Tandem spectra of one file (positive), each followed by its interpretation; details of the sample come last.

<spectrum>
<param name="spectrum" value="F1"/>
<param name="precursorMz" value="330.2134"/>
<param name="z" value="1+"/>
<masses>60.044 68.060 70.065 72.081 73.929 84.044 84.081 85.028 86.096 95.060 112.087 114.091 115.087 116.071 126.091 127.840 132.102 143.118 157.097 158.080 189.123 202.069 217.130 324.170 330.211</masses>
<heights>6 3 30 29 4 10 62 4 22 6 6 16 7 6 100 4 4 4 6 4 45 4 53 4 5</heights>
<ann>"C2H6NO+" "" "C4H8N+" "C4H10N+" "" "C4H6NO+" "C5H10N+" "" "C5H12N+" "C5H7N2+" "C5H10N3+" "C6H12NO+" "C5H11N2O+" "C5H10NO2+" "C7H12NO+" "" "C6H14NO2+" "" "C7H13N2O2+" "" "C8H17N2O3+" "" "C8H17N4O3+" "" "C14H28N5O4+ precursor"</ann>
</spectrum>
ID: Ion C14H28N5O4+, likely [M+H]+ of C14H27N5O4; structure open. Confidence 0.99. Observed at 168 s.

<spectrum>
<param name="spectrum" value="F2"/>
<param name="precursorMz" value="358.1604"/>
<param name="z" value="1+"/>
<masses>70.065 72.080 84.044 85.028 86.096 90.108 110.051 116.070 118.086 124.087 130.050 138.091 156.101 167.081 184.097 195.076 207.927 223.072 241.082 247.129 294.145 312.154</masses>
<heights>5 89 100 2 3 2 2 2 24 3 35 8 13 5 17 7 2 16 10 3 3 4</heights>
<ann>"C4H8N+" "C4H10N+" "C4H6NO+" "" "" "" "" "" "C5H12NO2+" "" "C5H8NO3+" "C8H12NO+" "C8H14NO2+" "C8H11N2O2+" "C9H14NO3+" "C9H11N2O3+" "" "C10H11N2O4+" "C10H13N2O5+" "" "" "C14H22N3O5+ (CH2O2 lost)"</ann>
</spectrum>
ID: The ion is C15H24N3O7+. Class: Carboxylic acids and derivatives. Confidence 0.99. Observed at 168 s.

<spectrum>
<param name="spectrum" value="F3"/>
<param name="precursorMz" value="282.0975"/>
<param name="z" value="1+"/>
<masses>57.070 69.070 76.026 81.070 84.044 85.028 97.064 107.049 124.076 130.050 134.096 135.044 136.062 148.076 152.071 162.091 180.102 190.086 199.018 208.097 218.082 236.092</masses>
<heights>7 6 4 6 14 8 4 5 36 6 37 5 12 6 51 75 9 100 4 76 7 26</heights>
<ann>"C4H9+" "C5H9+" "" "C6H9+" "C4H6NO+" "C4H5O2+" "C6H9O+" "C7H7O+" "C7H10NO+" "C5H8NO3+" "C9H12N+" "C8H7O2+" "" "C9H10NO+" "C8H10NO2+" "C10H12NO+" "C10H14NO2+" "C11H12NO2+ (C2H4O4 lost)" "" "C11H14NO3+ (C2H2O3 lost)" "C12H12NO3+ (CH2O2 + H2O lost)" "C12H14NO4+ (CH2O2 lost)"</ann>
</spectrum>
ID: The ion is C13H16NO6+. Class: Carboxylic acids and derivatives. Confidence 0.99. Observed at 171 s.

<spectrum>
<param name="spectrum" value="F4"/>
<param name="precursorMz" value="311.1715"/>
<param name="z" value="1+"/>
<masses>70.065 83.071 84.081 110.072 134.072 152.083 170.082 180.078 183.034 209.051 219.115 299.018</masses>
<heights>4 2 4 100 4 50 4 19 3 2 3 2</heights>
<ann>"C4H8N+" "" "" "C5H8N3+" "" "C9H12O2+•" "C8H12NO3+" "C10H12O3+•" "" "" "" ""</ann>
</spectrum>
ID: Ion C14H23N4O4+, likely [M+H]+ of C14H22N4O4; structure open. Class: Carboxylic acids and derivatives. Confidence 0.99. Observed at 172 s.

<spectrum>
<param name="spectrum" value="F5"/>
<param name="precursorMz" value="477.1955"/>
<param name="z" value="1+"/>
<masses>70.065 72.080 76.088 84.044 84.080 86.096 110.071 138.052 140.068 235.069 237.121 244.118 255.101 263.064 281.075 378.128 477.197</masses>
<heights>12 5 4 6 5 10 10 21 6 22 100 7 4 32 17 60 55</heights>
<ann>"C4H8N+" "C4H10N+" "" "C4H6NO+" "C5H10N+" "C5H12N+" "C5H8N3+" "C5H9NNaO2+" "C5H11NNaO2+" "C9H12N2NaO4+" "C10H18N2NaO3+" "C11H18NO5+" "C16H15O3+" "C10H12N2NaO5+" "C10H14N2NaO6+" "C17H20N3O7+ (C3H10NNaO lost)" "C20H30N4NaO8+ precursor"</ann>
</spectrum>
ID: Ion C20H30N4NaO8+, likely [M+Na]+ of C20H30N4O8; structure open. Confidence 0.92. Observed at 173 s.
Possible structures for C20H30N4O8 [M+Na]+ (probability): CC(C)C(NC(=O)C1CCCN1C(=O)C(CCC(=O)O)NC(=O)C1CCC(=O)N1)C(=O)O (in silico) 21%; other 79%

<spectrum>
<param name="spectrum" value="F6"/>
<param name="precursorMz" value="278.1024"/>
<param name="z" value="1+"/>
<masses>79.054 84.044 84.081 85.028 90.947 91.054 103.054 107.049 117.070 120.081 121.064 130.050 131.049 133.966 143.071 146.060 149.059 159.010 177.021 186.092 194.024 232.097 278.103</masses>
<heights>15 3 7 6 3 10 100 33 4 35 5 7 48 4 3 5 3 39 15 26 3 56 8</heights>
<ann>"C6H7+" "" "C5H10N+" "C4H5O2+" "" "C7H7+" "C8H7+" "C7H7O+" "C9H9+" "C8H10N+" "C8H9O+" "C5H8NO3+" "C9H7O+" "" "" "C9H8NO+" "" "" "" "C12H12NO+ (C2H4O4 lost)" "" "C13H14NO3+ (CH2O2 lost)" "C14H16NO5+ precursor"</ann>
</spectrum>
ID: Ion C14H16NO5+, likely [M+H]+ of C14H15NO5; structure open. Class: Carboxylic acids and derivatives. Confidence 0.93. Observed at 174 s.
Possible structures for C14H15NO5 [M+H]+ (probability): O=C(O)C1CC(=O)N(C(Cc2ccccc2)C(=O)O)C1 10%; O=C(O)C1CCC(=O)N1C(Cc1ccccc1)C(=O)O (in silico) 10%; other 80%

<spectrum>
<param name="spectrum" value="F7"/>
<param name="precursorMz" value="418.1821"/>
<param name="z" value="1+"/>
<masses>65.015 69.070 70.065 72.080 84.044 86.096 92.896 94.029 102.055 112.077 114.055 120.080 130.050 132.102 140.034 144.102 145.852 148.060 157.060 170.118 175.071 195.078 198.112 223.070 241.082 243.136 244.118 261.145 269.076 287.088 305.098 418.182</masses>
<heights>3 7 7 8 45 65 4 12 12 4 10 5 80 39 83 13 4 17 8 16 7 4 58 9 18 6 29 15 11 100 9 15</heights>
<ann>"" "C5H9+" "C4H8N+" "C4H10N+" "C4H6NO+" "C5H12N+" "" "C5H4NO+" "C4H8NO2+" "C6H10NO+" "C5H8NO2+" "C8H10N+" "C5H8NO3+" "C6H14NO2+" "C6H6NO3+" "C7H14NO2+" "" "C5H10NO4+" "C6H9N2O3+" "C9H16NO2+" "C6H11N2O4+" "" "C10H16NO3+" "C10H11N2O4+" "C10H13N2O5+" "" "C11H18NO5+" "C11H21N2O5+" "C11H13N2O6+" "C11H15N2O7+" "C11H17N2O8+" "C17H28N3O9+ precursor"</ann>
</spectrum>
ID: Ion C17H28N3O9+, likely [M+H]+ of C17H27N3O9; structure open. Confidence 0.97. Observed at 175 s.

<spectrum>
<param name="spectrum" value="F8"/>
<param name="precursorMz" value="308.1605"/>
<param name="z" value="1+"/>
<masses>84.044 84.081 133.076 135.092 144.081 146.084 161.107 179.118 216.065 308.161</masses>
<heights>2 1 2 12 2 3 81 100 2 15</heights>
<ann>"" "" "" "C8H11N2+" "" "" "C10H13N2+" "C10H15N2O+" "" "C15H22N3O4+ precursor"</ann>
</spectrum>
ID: Best ion formula, uncertain: C15H22N3O4+. Confidence 0.56. Observed at 176 s.

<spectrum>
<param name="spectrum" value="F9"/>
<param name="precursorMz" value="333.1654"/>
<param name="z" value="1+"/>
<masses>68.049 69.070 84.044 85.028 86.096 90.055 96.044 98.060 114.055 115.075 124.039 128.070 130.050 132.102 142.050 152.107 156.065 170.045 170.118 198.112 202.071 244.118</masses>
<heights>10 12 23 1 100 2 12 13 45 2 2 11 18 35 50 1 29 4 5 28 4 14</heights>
<ann>"C4H6N+" "C5H9+" "C4H6NO+" "" "C5H12N+" "" "C5H6NO+" "C5H8NO+" "C5H8NO2+" "" "" "C6H10NO2+" "C5H8NO3+" "C6H14NO2+" "C6H8NO3+" "" "C7H10NO3+" "C7H8NO4+" "C9H16NO2+" "C10H16NO3+" "C8H12NO5+" "C11H18NO5+ (C3H7NO2 lost)"</ann>
</spectrum>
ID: Ion C14H25N2O7+, likely [M+H]+ of C14H24N2O7; structure open. Class: Carboxylic acids and derivatives. Confidence 0.99. Observed at 176 s.

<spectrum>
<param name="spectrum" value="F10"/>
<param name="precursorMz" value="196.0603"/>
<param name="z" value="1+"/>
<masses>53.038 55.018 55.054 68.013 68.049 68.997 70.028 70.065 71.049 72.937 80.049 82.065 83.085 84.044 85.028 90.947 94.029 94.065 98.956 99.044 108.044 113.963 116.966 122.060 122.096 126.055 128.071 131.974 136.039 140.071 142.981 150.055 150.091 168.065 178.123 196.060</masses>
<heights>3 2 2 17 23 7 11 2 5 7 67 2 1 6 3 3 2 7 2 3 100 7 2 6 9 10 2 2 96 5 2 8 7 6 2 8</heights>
<ann>"" "" "" "C3H2NO+" "C4H6N+" "C3HO2+" "C3H4NO+" "" "C4H7O+" "" "C5H6N+" "" "" "C4H6NO+" "" "" "" "C6H8N+" "" "" "C6H6NO+ (C3H4O3 lost)" "" "" "C7H8NO+ (C2H2O3 lost)" "" "C6H8NO2+ (C3H2O2 lost)" "" "" "C7H6NO2+ (C2H4O2 lost)" "C7H10NO2+ (C2O2 lost)" "" "C8H8NO2+ (CH2O2 lost)" "" "C8H10NO3+ (CO lost)" "" "C9H10NO4+ precursor"</ann>
</spectrum>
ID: The ion is C9H10NO4+. Confidence 1.00. Observed at 177 s.

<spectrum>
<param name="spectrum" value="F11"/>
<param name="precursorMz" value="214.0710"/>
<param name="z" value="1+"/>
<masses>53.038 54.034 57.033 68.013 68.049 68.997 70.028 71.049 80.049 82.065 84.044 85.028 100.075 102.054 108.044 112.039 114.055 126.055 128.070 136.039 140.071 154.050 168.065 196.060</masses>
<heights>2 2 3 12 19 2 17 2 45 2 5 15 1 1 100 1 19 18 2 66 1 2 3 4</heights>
<ann>"" "" "" "C3H2NO+" "C4H6N+" "" "C3H4NO+" "" "C5H6N+" "" "C4H6NO+" "C4H5O2+" "" "" "C6H6NO+" "" "C5H8NO2+" "C6H8NO2+ (C3H4O3 lost)" "" "C7H6NO2+ (C2H6O3 lost)" "" "" "" ""</ann>
</spectrum>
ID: Ion C9H12NO5+, likely [M+H]+ of C9H11NO5; structure open. Confidence 0.98. Observed at 179 s.

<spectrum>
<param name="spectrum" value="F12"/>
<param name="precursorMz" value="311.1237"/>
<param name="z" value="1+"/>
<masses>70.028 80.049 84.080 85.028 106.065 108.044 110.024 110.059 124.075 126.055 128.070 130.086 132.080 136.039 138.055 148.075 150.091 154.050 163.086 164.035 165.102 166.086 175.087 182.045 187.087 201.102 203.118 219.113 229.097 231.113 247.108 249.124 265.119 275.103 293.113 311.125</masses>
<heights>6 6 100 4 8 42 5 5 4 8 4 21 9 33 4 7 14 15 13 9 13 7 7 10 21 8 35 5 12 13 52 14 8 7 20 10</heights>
<ann>"C3H4NO+" "C5H6N+" "C5H10N+" "C4H5O2+" "C7H8N+" "C6H6NO+" "C5H4NO2+" "C6H8NO+" "C7H10NO+" "C6H8NO2+" "C6H10NO2+" "C6H12NO2+" "C9H10N+" "C7H6NO2+" "C7H8NO2+" "C9H10NO+" "C9H12NO+" "C7H8NO3+" "C9H11N2O+" "C8H6NO3+" "C9H13N2O+" "C9H12NO2+" "C10H11N2O+" "C8H8NO4+" "C11H11N2O+" "C12H13N2O+" "C12H15N2O+" "C12H15N2O2+ (C2H4O4 lost)" "C13H13N2O2+ (CH6O4 lost)" "C13H15N2O2+ (CH4O4 lost)" "C13H15N2O3+ (CH2O2 + H2O lost)" "C13H17N2O3+ (CH2O3 lost)" "C13H17N2O4+ (CH2O2 lost)" "C14H15N2O4+ (2 H2O lost)" "C14H17N2O5+ (H2O lost)" "C14H19N2O6+ precursor"</ann>
</spectrum>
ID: Ion C14H19N2O6+, likely [M+H]+ of C14H18N2O6; structure open. Confidence 0.84. Observed at 179 s.

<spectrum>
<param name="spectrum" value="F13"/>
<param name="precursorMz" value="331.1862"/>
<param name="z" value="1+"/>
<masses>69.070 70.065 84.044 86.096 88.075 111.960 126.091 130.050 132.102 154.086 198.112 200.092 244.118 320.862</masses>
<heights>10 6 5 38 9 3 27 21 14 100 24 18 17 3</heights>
<ann>"C5H9+" "C4H8N+" "C4H6NO+" "C5H12N+" "C4H10NO+" "" "C7H12NO+" "C5H8NO3+" "C6H14NO2+" "C8H12NO2+" "C10H16NO3+" "C9H14NO4+" "C11H18NO5+ (C4H9NO lost)" ""</ann>
</spectrum>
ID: Ion C15H27N2O6+, likely [M+H]+ of C15H26N2O6; structure open. Class: Carboxylic acids and derivatives. Confidence 0.99. Observed at 184 s.

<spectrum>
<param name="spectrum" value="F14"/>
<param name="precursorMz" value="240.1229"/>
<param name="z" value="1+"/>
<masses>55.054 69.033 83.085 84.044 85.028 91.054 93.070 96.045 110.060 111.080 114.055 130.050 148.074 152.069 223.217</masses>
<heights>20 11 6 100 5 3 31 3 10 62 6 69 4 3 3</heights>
<ann>"C4H7+" "C4H5O+" "C6H11+" "C4H6NO+" "C4H5O2+" "" "C7H9+" "" "C6H8NO+" "C7H11O+" "C5H8NO2+" "C5H8NO3+" "" "" ""</ann>
</spectrum>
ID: The ion is C12H18NO4+. Class: Carboxylic acids and derivatives. Confidence 1.00. Observed at 185 s.

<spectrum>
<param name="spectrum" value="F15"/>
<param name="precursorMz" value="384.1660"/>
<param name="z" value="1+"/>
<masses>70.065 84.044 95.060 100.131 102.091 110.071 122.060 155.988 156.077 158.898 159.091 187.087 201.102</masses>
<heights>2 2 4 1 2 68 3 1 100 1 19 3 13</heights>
<ann>"" "" "C5H7N2+" "" "" "C5H8N3+" "" "" "C6H10N3O2+" "" "C10H11N2+" "" "C12H13N2O+"</ann>
</spectrum>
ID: Ion C19H22N5O4+, likely [M+H]+ of C19H21N5O4; structure open. Class: Carboxylic acids and derivatives. Confidence 1.00. Observed at 187 s.
Possible structures for C19H21N5O4 [M+H]+ (probability): CC(=O)NC(Cc1c[nH]c2ccccc12)C(=O)NC(Cc1cnc[nH]1)C(=O)O (in silico) 23%; other 77%

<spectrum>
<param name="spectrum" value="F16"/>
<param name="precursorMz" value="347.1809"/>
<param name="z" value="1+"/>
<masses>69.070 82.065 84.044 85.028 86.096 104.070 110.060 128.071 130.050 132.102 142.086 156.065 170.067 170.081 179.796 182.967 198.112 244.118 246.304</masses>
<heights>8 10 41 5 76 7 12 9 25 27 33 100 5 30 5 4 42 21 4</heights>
<ann>"C5H9+" "C5H8N+" "C4H6NO+" "C4H5O2+" "C5H12N+" "C4H10NO2+" "C6H8NO+" "C6H10NO2+" "C5H8NO3+" "C6H14NO2+" "C7H12NO2+" "C7H10NO3+" "" "C8H12NO3+" "" "" "C10H16NO3+" "C11H18NO5+" ""</ann>
</spectrum>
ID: Ion C15H27N2O7+, likely [M+H]+ of C15H26N2O7; structure open. Class: Carboxylic acids and derivatives. Confidence 0.94. Observed at 191 s.

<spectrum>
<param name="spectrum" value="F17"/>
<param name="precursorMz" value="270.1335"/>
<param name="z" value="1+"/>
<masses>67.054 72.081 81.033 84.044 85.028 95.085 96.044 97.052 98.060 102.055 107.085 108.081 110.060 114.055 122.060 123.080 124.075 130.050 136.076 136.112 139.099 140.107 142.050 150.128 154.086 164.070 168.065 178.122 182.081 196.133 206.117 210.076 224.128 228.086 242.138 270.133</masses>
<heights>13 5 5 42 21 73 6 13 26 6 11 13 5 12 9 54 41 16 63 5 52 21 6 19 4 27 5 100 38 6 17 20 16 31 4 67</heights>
<ann>"C5H7+" "C4H10N+" "C5H5O+" "C4H6NO+" "C4H5O2+" "C7H11+" "C5H6NO+" "" "C5H8NO+" "C4H8NO2+" "C8H11+" "C7H10N+" "C6H8NO+" "C5H8NO2+" "C7H8NO+" "C8H11O+" "C7H10NO+" "C5H8NO3+" "C8H10NO+" "C9H14N+" "" "C8H14NO+" "C6H8NO3+" "C10H16N+" "C8H12NO2+" "C9H10NO2+" "C8H10NO3+" "C11H16NO+ (C2H4O4 lost)" "C9H12NO3+ (C4H8O2 lost)" "C11H18NO2+ (C2H2O3 lost)" "C12H16NO2+ (CH2O2 + H2O lost)" "C10H12NO4+ (C3H8O lost)" "C12H18NO3+ (CH2O2 lost)" "C10H14NO5+ (C3H6 lost)" "C12H20NO4+ (CO lost)" "C13H20NO5+ precursor"</ann>
</spectrum>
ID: The ion is C13H20NO5+. Class: Carboxylic acids and derivatives. Confidence 1.00. Observed at 191 s.

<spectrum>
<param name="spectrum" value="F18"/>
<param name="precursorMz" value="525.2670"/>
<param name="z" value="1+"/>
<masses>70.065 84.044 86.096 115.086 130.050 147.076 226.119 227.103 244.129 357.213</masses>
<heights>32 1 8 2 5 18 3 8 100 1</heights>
<ann>"C4H8N+" "" "C5H12N+" "" "C5H8NO3+" "C5H11N2O3+" "" "" "C10H18N3O4+" ""</ann>
</spectrum>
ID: The ion is C23H37N6O8+. Class: Polypeptides. Confidence 0.94. Observed at 192 s.

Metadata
Sample origin: Amycolatopsis japonicum
Instrument: Orbitrap ID-X
Preparation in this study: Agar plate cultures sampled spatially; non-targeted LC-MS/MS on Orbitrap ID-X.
Setting: agar plate
Data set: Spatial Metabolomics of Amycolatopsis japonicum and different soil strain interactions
